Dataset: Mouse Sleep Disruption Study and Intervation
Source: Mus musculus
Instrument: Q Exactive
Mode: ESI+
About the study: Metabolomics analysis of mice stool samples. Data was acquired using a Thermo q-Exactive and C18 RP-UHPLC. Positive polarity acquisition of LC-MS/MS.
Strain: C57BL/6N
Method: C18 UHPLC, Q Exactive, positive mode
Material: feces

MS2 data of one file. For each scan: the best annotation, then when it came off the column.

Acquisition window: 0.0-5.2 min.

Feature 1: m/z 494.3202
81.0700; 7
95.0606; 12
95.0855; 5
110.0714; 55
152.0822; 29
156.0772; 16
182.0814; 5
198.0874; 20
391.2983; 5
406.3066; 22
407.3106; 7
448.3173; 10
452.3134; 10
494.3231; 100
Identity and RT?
Ion C26H44N3O6+, likely [M+H]+ of C26H43N3O6; structure open. Class: Carboxylic acids and derivatives. Estimated probability 0.93. It comes off at 223 s.
Ranked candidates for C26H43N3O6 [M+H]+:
  0.17 CC(=O)N(C(=O)CCCCCCCCCCCCCCCCC(=O)O)C(Cc1cnc[nH]1)C(=O)O (in silico)
  0.83 other
Peaks:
  81.0700: C6H9+
  95.0606: C5H7N2+
  95.0855: C7H11+
  110.0714: C5H8N3+
  152.0822: C7H10N3O+
  156.0772: C6H10N3O2+
  182.0814: C9H12NO3+
  198.0874: C8H12N3O3+
  406.3066: C23H40N3O3+ (loss of C3H4O3)
  448.3173: C25H42N3O4+ (loss of CH2O2)
  452.3134: C24H42N3O5+ (loss of C2H2O)
  494.3231: C26H44N3O6+ (precursor)

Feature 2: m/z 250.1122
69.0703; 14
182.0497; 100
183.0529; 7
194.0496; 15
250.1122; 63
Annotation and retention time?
The ion is C11H16N5S+. Estimated probability 1.00. It comes off at 218 s.
Peaks:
  69.0703: C5H9+ (loss of C6H7N5S)
  182.0497: C6H8N5S+ (loss of C5H8)
  194.0496: C7H8N5S+ (loss of C4H8)
  250.1122: C11H16N5S+ (precursor)

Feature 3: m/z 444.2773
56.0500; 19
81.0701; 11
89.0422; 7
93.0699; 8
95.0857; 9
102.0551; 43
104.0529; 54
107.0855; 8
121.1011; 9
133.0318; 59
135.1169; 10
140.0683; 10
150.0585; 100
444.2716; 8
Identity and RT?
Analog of FA 18:3 amide of methionine; mass difference +34.0055, +H2O2. Ion C23H42NO5S+, neutral C23H41NO5S. Likely change: two hydroxyls across a double bond. The scaffold is a hypothesis. It comes off at 195 s.
Peaks:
  56.0500: C3H6N+
  81.0701: C6H9+
  93.0699: C7H9+
  95.0857: C7H11+
  102.0551: C4H8NO2+
  104.0529: C4H10NS+
  107.0855: C8H11+
  121.1011: C9H13+
  133.0318: C5H9O2S+
  135.1169: C10H15+
  150.0585: C5H12NO2S+

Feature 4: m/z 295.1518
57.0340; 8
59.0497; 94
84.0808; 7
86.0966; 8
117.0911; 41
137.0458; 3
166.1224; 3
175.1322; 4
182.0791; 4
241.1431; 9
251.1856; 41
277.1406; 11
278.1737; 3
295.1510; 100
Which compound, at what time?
The ion is C14H24NaO5+. This ion alone may not settle the call. Estimated probability 0.95. It comes off at 150 s.
Peaks:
  57.0340: C3H5O+
  59.0497: C3H7O+
  117.0911: C6H13O2+ (loss of C8H11NaO3)
  175.1322: C9H19O3+ (loss of C5H5NaO2)
  241.1431: C13H21O4+ (loss of CH3NaO)
  277.1406: C14H22NaO4+ (loss of H2O)
  295.1510: C14H24NaO5+ (precursor)

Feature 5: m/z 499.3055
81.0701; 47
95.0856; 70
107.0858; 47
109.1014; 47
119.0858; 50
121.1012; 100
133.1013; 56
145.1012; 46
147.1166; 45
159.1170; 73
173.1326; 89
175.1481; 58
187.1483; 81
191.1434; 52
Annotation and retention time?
The ion is C30H43O6+. Estimated probability 1.00. It comes off at 262 s.
Peaks:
  81.0701: C6H9+
  95.0856: C7H11+
  107.0858: C8H11+
  109.1014: C8H13+
  119.0858: C9H11+
  121.1012: C9H13+
  133.1013: C10H13+
  145.1012: C11H13+
  147.1166: C11H15+
  159.1170: C12H15+
  173.1326: C13H17+
  175.1481: C13H19+
  187.1483: C14H19+
  191.1434: C13H19O+

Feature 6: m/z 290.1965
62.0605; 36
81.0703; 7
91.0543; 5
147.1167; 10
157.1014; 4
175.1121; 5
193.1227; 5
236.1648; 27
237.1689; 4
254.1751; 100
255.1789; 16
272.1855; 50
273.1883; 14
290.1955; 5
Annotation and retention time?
Ion C14H28NO5+, likely [M+H]+ of C14H27NO5; structure open. Estimated probability 0.97. It comes off at 150 s.
Peaks:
  62.0605: C2H8NO+
  81.0703: C6H9+
  91.0543: C7H7+ (loss of C7H21NO5)
  147.1167: C11H15+ (loss of C3H13NO5)
  157.1014: C12H13+ (loss of C2H15NO5)
  175.1121: C12H15O+ (loss of C2H13NO4)
  193.1227: C12H17O2+ (loss of C2H11NO3)
  236.1648: C14H22NO2+ (loss of 3 H2O)
  254.1751: C14H24NO3+ (loss of 2 H2O)
  272.1855: C14H26NO4+ (loss of H2O)
  290.1955: C14H28NO5+ (precursor)

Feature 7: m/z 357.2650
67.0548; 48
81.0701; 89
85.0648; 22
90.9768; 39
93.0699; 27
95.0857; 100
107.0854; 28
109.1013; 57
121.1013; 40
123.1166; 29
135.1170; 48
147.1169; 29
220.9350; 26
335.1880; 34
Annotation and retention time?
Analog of FA 18:1;O2; mass difference +42.0106, +C2H2O. So [M+H]+ of C20H36O5. Treat the relationship as a lead only. It comes off at 252 s.
Peaks:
  67.0548: C5H7+
  81.0701: C6H9+
  85.0648: C5H9O+
  93.0699: C7H9+
  95.0857: C7H11+
  107.0854: C8H11+
  109.1013: C8H13+
  121.1013: C9H13+
  123.1166: C9H15+
  135.1170: C10H15+
  147.1169: C11H15+

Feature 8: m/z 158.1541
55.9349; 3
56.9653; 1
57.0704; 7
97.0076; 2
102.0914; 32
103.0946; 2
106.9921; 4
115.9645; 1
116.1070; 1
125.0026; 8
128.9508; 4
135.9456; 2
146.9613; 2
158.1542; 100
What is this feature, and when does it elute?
The ion is C9H20NO+. Estimated probability 1.00. It comes off at 241 s.
Peaks:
  57.0704: C4H9+ (loss of C5H11NO)
  102.0914: C5H12NO+ (loss of C4H8)
  116.1070: C6H14NO+ (loss of C3H6)
  158.1542: C9H20NO+ (precursor)

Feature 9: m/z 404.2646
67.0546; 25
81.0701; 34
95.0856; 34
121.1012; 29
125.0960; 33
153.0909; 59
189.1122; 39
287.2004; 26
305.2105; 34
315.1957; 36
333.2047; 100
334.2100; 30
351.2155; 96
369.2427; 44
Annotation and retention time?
Ion C20H38NO7+, likely [M+NH4]+ of C20H34O7; structure open. Estimated probability 0.94. It comes off at 241 s.
Peaks:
  67.0546: C5H7+
  81.0701: C6H9+
  95.0856: C7H11+
  121.1012: C9H13+
  125.0960: C8H13O+
  153.0909: C9H13O2+
  189.1122: C9H17O4+
  287.2004: C19H27O2+ (loss of CH11NO5)
  305.2105: C19H29O3+ (loss of CH9NO4)
  315.1957: C20H27O3+ (loss of H11NO4)
  333.2047: C20H29O4+ (loss of H9NO3)
  351.2155: C20H31O5+ (loss of 2 H2O + NH3)

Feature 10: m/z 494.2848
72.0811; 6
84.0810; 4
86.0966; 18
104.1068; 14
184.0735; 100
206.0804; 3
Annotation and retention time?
The ion is C23H45NO8P+. Estimated probability 0.99. It comes off at 184 s.
Peaks:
  72.0811: C4H10N+
  86.0966: C5H12N+
  104.1068: C5H14NO+
  184.0735: C5H15NO4P+

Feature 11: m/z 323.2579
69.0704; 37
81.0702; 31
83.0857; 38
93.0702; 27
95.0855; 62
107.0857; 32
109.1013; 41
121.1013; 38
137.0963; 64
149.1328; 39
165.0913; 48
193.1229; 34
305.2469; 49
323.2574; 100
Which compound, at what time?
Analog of FA 20:3; mass difference +15.9949, +O. That gives C20H34O3 ([M+H]+). Treat the relationship as a lead only. It comes off at 287 s.
Peaks:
  69.0704: C5H9+
  81.0702: C6H9+
  83.0857: C6H11+
  93.0702: C7H9+
  95.0855: C7H11+
  107.0857: C8H11+
  109.1013: C8H13+
  121.1013: C9H13+
  137.0963: C9H13O+ (loss of C11H22O2)
  149.1328: C11H17+ (loss of C9H18O3)
  165.0913: C10H13O2+ (loss of C10H22O)
  193.1229: C12H17O2+ (loss of C8H18O)
  305.2469: C20H33O2+ (loss of H2O)
  323.2574: C20H35O3+ (precursor)

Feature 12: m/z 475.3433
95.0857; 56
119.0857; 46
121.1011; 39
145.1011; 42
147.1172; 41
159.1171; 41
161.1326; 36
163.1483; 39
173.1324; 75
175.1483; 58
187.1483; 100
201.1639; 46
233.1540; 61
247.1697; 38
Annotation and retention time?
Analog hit: Platanic acid | CC(=O)C1CCC2(C(=O)O)CCC3(C)C(CCC4C5(C)CCC(O)C(C)(C)C5CCC43C)C12 | [M+H]+ | delta +15.9949 | +O. Formula C29H46O5, [M+H]+. The formula is firmer than the structure. It comes off at 260 s.
Peaks:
  95.0857: C7H11+
  119.0857: C9H11+
  121.1011: C9H13+
  145.1011: C11H13+
  147.1172: C11H15+
  159.1171: C12H15+
  161.1326: C12H17+
  163.1483: C12H19+
  173.1324: C13H17+
  175.1483: C13H19+
  187.1483: C14H19+
  201.1639: C15H21+
  233.1540: C15H21O2+

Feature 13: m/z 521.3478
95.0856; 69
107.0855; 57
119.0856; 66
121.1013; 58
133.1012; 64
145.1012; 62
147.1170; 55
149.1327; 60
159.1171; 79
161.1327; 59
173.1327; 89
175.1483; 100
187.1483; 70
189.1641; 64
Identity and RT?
Ion C30H49O7+, likely [M+H]+ of C30H48O7; structure open. Estimated probability 0.98. It comes off at 222 s.
Peaks:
  95.0856: C7H11+
  107.0855: C8H11+
  119.0856: C9H11+
  121.1013: C9H13+
  133.1012: C10H13+
  145.1012: C11H13+
  147.1170: C11H15+
  149.1327: C11H17+
  159.1171: C12H15+
  161.1327: C12H17+
  173.1327: C13H17+
  175.1483: C13H19+
  187.1483: C14H19+
  189.1641: C14H21+

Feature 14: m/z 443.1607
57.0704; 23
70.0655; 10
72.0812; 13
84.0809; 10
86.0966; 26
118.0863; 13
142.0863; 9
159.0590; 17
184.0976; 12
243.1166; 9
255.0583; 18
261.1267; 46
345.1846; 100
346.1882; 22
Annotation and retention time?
Ion C16H32N2O8PS+, likely [M+H]+ of C16H31N2O8PS; structure open. Class: Carboxylic acids and derivatives. Estimated probability 0.90. It comes off at 165 s.
Peaks:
  57.0704: C4H9+
  70.0655: C4H8N+
  72.0812: C4H10N+
  84.0809: C5H10N+
  86.0966: C5H12N+
  118.0863: C5H12NO2+
  142.0863: C7H12NO2+
  159.0590: C6H11N2OS+
  184.0976: C9H14NO3+
  243.1166: C11H19N2O2S+
  261.1267: C11H21N2O3S+ (loss of C5H11O5P)
  345.1846: C16H29N2O4S+ (loss of H3PO4)

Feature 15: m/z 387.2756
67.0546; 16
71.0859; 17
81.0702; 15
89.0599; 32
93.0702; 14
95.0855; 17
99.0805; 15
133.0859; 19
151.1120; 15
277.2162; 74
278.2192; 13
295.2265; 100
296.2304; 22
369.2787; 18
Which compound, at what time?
Ion C21H39O6+, likely [M+H]+ of C21H38O6; structure open. Estimated probability 0.92. It comes off at 237 s.
Peaks:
  67.0546: C5H7+
  71.0859: C5H11+
  81.0702: C6H9+
  93.0702: C7H9+
  95.0855: C7H11+
  99.0805: C6H11O+
  151.1120: C10H15O+
  277.2162: C18H29O2+ (loss of C3H10O4)
  295.2265: C18H31O3+ (loss of C3H8O3)

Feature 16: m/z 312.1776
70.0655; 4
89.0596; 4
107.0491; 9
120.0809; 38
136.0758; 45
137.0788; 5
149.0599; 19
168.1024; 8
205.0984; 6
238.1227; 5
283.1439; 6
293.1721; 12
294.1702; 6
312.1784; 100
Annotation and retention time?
Ion C14H27NNaO5+, likely [M+Na]+ of C14H27NO5; structure open. This ion alone may not settle the call. Estimated probability 0.91. It comes off at 151 s.
Peaks:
  70.0655: C4H8N+
  89.0596: C4H9O2+
  107.0491: C7H7O+
  120.0809: C8H10N+ (loss of C6H17NaO5)
  136.0758: C8H10NO+ (loss of C6H17NaO4)
  149.0599: C9H9O2+ (loss of C5H18NNaO3)
  168.1024: C9H14NO2+ (loss of C5H13NaO3)
  312.1784: C14H27NNaO5+ (precursor)

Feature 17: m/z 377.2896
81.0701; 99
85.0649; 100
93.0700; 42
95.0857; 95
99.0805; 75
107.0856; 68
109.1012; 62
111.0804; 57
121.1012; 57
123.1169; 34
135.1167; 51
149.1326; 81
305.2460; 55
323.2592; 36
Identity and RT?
The ion is C20H41O6+. Estimated probability 0.92. It comes off at 206 s.
Peaks:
  81.0701: C6H9+
  85.0649: C5H9O+
  93.0700: C7H9+
  95.0857: C7H11+
  99.0805: C6H11O+
  107.0856: C8H11+
  109.1012: C8H13+
  111.0804: C7H11O+
  121.1012: C9H13+
  123.1169: C9H15+
  135.1167: C10H15+
  149.1326: C11H17+
  323.2592: C20H35O3+ (loss of 3 H2O)

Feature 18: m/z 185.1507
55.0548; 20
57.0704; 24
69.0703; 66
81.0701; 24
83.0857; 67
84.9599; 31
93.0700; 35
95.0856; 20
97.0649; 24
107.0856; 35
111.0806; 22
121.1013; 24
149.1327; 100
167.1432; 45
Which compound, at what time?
The ion is C11H21O2+. Estimated probability 0.92. It comes off at 230 s.
Peaks:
  55.0548: C4H7+ (loss of C7H14O2)
  57.0704: C4H9+ (loss of C7H12O2)
  69.0703: C5H9+ (loss of C6H12O2)
  81.0701: C6H9+ (loss of C5H12O2)
  83.0857: C6H11+ (loss of C5H10O2)
  93.0700: C7H9+ (loss of C4H12O2)
  95.0856: C7H11+ (loss of C4H10O2)
  97.0649: C6H9O+ (loss of C5H12O)
  107.0856: C8H11+ (loss of C3H10O2)
  111.0806: C7H11O+ (loss of C4H10O)
  121.1013: C9H13+ (loss of C2H8O2)
  149.1327: C11H17+ (loss of 2 H2O)
  167.1432: C11H19O+ (loss of H2O)

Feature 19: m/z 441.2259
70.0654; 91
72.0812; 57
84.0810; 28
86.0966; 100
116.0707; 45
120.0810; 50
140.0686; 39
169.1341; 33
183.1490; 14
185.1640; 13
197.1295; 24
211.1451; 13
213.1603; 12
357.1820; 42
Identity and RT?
Ion C21H33N2O8+, likely [M+H]+ of C21H32N2O8; structure open. Class: Carboxylic acids and derivatives. Estimated probability 0.93. It comes off at 163 s.
Peaks:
  70.0654: C4H8N+
  72.0812: C4H10N+
  84.0810: C5H10N+
  86.0966: C5H12N+
  116.0707: C5H10NO2+
  120.0810: C8H10N+
  169.1341: C9H17N2O+
  183.1490: C10H19N2O+
  197.1295: C10H17N2O2+
  211.1451: C11H19N2O2+
  213.1603: C11H21N2O2+
  357.1820: C20H25N2O4+ (loss of CH8O4)

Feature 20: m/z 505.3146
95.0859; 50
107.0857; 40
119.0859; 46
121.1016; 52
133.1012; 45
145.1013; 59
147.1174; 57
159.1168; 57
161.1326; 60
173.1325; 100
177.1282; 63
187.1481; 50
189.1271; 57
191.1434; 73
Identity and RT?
Ion C29H45O7+, likely [M+H]+ of C29H44O7; structure open. Estimated probability 0.96. It comes off at 214 s.
Peaks:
  95.0859: C7H11+
  107.0857: C8H11+
  119.0859: C9H11+
  121.1016: C9H13+
  133.1012: C10H13+
  145.1013: C11H13+
  147.1174: C11H15+
  159.1168: C12H15+
  161.1326: C12H17+
  173.1325: C13H17+
  177.1282: C12H17O+
  187.1481: C14H19+
  189.1271: C13H17O+
  191.1434: C13H19O+

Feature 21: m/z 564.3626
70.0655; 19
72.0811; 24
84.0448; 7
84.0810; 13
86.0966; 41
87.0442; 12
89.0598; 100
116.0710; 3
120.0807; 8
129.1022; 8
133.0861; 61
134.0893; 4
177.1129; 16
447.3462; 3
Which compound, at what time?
The ion is C24H54NO13+. Class: Organooxygen compounds. Estimated probability 1.00. It comes off at 149 s.
Peaks:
  87.0442: C4H7O2+
  89.0598: C4H9O2+
  133.0861: C6H13O3+
  177.1129: C8H17O4+

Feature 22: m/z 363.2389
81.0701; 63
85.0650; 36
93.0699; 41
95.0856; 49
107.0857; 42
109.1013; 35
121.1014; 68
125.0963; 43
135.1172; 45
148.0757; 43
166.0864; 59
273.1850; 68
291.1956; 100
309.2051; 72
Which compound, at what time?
Ion C18H35O7+, likely [M+H]+ of C18H34O7; structure open. Estimated probability 0.94. It comes off at 185 s.
Peaks:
  81.0701: C6H9+
  85.0650: C5H9O+
  93.0699: C7H9+
  95.0856: C7H11+
  107.0857: C8H11+
  109.1013: C8H13+
  121.1014: C9H13+
  125.0963: C8H13O+
  135.1172: C10H15+
  273.1850: C18H25O2+ (loss of H10O5)
  291.1956: C18H27O3+ (loss of H8O4)
  309.2051: C18H29O4+ (loss of 3 H2O)

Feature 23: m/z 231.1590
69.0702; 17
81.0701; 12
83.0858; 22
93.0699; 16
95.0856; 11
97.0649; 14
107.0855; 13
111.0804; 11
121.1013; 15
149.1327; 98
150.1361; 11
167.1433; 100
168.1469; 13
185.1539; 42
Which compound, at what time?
Ion C12H23O4+, likely [M+H]+ of C12H22O4; structure open. Class: Fatty Acyls. Estimated probability 1.00. It comes off at 230 s.
Ranked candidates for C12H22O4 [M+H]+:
  0.40 Dodecanedioic acid, O=C(O)CCCCCCCCCCC(=O)O
  0.60 other
Peaks:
  69.0702: C5H9+ (loss of C7H14O4)
  81.0701: C6H9+ (loss of C6H14O4)
  83.0858: C6H11+ (loss of C6H12O4)
  93.0699: C7H9+ (loss of C5H14O4)
  95.0856: C7H11+ (loss of C5H12O4)
  97.0649: C6H9O+ (loss of C6H14O3)
  107.0855: C8H11+ (loss of C4H12O4)
  111.0804: C7H11O+ (loss of C5H12O3)
  121.1013: C9H13+ (loss of C3H10O4)
  149.1327: C11H17+ (loss of CH6O4)
  167.1433: C11H19O+ (loss of CH2O2 + H2O)
  185.1539: C11H21O2+ (loss of CH2O2)

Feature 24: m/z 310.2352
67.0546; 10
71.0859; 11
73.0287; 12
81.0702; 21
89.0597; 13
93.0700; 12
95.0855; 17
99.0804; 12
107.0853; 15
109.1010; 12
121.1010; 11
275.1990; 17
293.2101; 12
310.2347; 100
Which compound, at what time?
Ion C16H33NNaO3+, likely [M+Na]+ of C16H33NO3; structure open. Class: Fatty Acyls. This ion alone may not settle the call. Estimated probability 0.91. It comes off at 267 s.
Peaks:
  67.0546: C5H7+
  71.0859: C5H11+
  73.0287: C3H5O2+
  81.0702: C6H9+
  93.0700: C7H9+
  95.0855: C7H11+
  99.0804: C6H11O+
  107.0853: C8H11+
  109.1010: C8H13+
  121.1010: C9H13+ (loss of C7H20NNaO3)
  293.2101: C16H30NaO3+ (loss of NH3)
  310.2347: C16H33NNaO3+ (precursor)

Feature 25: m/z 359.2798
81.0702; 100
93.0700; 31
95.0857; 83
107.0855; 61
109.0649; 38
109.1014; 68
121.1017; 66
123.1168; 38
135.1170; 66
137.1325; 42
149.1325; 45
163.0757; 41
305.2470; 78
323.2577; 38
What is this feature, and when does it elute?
Ion C20H39O5+, likely [M+H]+ of C20H38O5; structure open. Estimated probability 0.93. It comes off at 217 s.
Peaks:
  81.0702: C6H9+
  93.0700: C7H9+
  95.0857: C7H11+
  107.0855: C8H11+
  109.0649: C7H9O+
  109.1014: C8H13+
  121.1017: C9H13+
  123.1168: C9H15+
  135.1170: C10H15+
  137.1325: C10H17+
  149.1325: C11H17+
  163.0757: C10H11O2+ (loss of C10H28O3)
  305.2470: C20H33O2+ (loss of 3 H2O)
  323.2577: C20H35O3+ (loss of 2 H2O)

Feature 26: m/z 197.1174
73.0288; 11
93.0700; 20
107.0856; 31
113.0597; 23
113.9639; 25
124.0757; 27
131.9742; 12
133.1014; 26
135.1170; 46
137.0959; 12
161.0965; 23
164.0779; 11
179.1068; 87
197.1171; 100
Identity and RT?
Formula C11H16O3, ion [M+H]+. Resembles Loliolide (CC1(C)CC(O)CC2(C)OC(=O)C=C12) but not peak for peak; possibly an isomer. Class: Benzofurans. It comes off at 153 s.
Peaks:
  93.0700: C7H9+ (loss of C4H8O3)
  107.0856: C8H11+ (loss of C3H6O3)
  113.0597: C6H9O2+ (loss of C5H8O)
  133.1014: C10H13+ (loss of CH2O2 + H2O)
  135.1170: C10H15+ (loss of CH2O3)
  137.0959: C9H13O+ (loss of C2H4O2)
  161.0965: C11H13O+ (loss of 2 H2O)
  179.1068: C11H15O2+ (loss of H2O)
  197.1171: C11H17O3+ (precursor)

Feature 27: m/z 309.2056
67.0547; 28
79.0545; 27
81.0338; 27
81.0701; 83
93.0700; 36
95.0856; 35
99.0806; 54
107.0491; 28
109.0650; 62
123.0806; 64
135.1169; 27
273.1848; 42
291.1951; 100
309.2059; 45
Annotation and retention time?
The ion is C18H29O4+. Estimated probability 1.00. It comes off at 154 s.
Peaks:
  67.0547: C5H7+
  79.0545: C6H7+
  81.0338: C5H5O+
  81.0701: C6H9+
  93.0700: C7H9+
  95.0856: C7H11+
  99.0806: C6H11O+
  107.0491: C7H7O+
  109.0650: C7H9O+
  123.0806: C8H11O+ (loss of C10H18O3)
  135.1169: C10H15+ (loss of C8H14O4)
  273.1848: C18H25O2+ (loss of 2 H2O)
  291.1951: C18H27O3+ (loss of H2O)
  309.2059: C18H29O4+ (precursor)

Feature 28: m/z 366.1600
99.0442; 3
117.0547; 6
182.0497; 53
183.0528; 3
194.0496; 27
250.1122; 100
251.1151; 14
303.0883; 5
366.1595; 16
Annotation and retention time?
Ion C16H24N5O3S+, likely [M+H]+ of C16H23N5O3S; structure open. Class: Purine nucleosides. Estimated probability 0.95. It comes off at 230 s.
Ranked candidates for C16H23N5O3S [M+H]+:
  0.19 CSc1nc(NCC=C(C)C)c2ncn(C3CC(O)C(CO)O3)c2n1 (in silico)
  0.81 other
Peaks:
  117.0547: C5H9O3+
  182.0497: C6H8N5S+ (loss of C10H16O3)
  194.0496: C7H8N5S+ (loss of C9H16O3)
  250.1122: C11H16N5S+ (loss of C5H8O3)
  366.1595: C16H24N5O3S+ (precursor)

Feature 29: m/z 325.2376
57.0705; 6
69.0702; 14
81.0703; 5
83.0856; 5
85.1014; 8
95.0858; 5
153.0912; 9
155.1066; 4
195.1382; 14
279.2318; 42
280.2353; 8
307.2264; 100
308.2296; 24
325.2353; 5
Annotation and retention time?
Ion C19H33O4+, likely [M+H]+ of C19H32O4; structure open. Estimated probability 0.97. It comes off at 302 s.
Peaks:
  57.0705: C4H9+
  69.0702: C5H9+
  81.0703: C6H9+
  83.0856: C6H11+
  85.1014: C6H13+
  95.0858: C7H11+
  153.0912: C9H13O2+ (loss of C10H20O2)
  155.1066: C9H15O2+ (loss of C10H18O2)
  195.1382: C12H19O2+ (loss of C7H14O2)
  279.2318: C18H31O2+ (loss of CH2O2)
  307.2264: C19H31O3+ (loss of H2O)
  325.2353: C19H33O4+ (precursor)
